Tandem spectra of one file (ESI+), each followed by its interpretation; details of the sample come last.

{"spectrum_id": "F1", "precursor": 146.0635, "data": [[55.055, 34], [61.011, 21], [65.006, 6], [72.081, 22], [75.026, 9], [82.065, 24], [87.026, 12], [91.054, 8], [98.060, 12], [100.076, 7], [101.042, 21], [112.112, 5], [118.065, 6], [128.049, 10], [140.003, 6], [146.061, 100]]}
Unknown. Eluted at 6.1 min. Energy setting: 30.

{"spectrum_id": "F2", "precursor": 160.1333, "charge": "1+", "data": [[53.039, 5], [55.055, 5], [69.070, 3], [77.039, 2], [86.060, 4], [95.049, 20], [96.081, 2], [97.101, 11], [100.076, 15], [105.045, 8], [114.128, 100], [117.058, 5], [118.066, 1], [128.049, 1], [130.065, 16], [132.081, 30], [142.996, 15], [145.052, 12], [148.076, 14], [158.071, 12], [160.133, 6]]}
Composition C8H18NO2+; not identified further. Eluted at 6.1 min. Energy setting: 30.

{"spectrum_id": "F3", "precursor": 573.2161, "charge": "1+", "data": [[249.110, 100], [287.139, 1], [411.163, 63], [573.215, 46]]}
Composition C24H38NaO14+; not identified further. Eluted at 6.1 min. Energy setting: 30.

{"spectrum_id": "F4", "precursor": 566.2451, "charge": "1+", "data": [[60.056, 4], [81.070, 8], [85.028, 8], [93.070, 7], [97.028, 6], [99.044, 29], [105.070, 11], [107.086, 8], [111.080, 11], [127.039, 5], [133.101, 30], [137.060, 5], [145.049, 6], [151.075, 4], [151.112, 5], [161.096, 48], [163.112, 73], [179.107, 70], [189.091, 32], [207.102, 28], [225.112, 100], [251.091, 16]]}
Main product ions: 225.112 C12H17O4+, 179.107 C11H15O2+, 163.112 C11H15O+, 161.096 C11H13O+. C24H40NO14+; most likely C24H36O14 as [M+NH4]+. No structure assigned. Eluted at 6.2 min. Energy setting: 30.

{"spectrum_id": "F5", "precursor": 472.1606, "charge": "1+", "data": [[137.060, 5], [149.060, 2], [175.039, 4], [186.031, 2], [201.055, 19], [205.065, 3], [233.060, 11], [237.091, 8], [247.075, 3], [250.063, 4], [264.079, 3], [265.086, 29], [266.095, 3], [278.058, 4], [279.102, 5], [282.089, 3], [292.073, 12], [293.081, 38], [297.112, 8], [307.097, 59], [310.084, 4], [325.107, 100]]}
Composition C24H26NO9+; not identified further. Eluted at 6.1 min. Energy setting: 30.

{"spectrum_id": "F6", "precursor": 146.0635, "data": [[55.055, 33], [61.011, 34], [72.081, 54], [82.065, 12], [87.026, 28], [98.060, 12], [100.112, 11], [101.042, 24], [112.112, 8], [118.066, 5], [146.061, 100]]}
Not annotated. Eluted at 6.2 min. Energy setting: 30.

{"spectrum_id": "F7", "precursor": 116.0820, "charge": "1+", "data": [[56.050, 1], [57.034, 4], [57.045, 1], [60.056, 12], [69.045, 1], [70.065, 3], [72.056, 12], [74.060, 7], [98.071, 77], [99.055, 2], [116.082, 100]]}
Main product ions: 99.055 C4H7N2O+, 98.071 C4H8N3+, 74.060 C3H8NO+, 57.034 C3H5O+. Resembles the [M+H]+ spectrum of 3-Guanidinopropionic acid (N=C(N)NCCC(=O)O, m/z 132.0768); the precursor differs by -O. So [M+H]+ of C4H9N3O. The link is tentative. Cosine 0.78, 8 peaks. Eluted at 6.1 min. Energy setting: 30.

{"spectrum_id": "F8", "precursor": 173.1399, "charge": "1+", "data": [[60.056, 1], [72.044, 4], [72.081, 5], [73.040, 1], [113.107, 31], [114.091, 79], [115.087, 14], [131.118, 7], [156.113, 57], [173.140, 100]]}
Peaks explained: 156.113 C7H14N3O+, 115.087 C5H11N2O+, 114.091 C6H12NO+, 113.107 C6H13N2+. Putatively Acetylagmatine (C7H16N4O, [M+H]+): CC(=O)NCCCCN=C(N)N Stereochemistry is not determined. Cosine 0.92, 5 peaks. Eluted at 6.1 min. Energy setting: 30.

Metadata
Organism: Arabidopsis thaliana
Acquired on: Thermo Q Exactive HF hybrid Orbitrap
Run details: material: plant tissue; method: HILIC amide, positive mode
Title: Arabidopsis Nit1 knockout metabolomics
Accession: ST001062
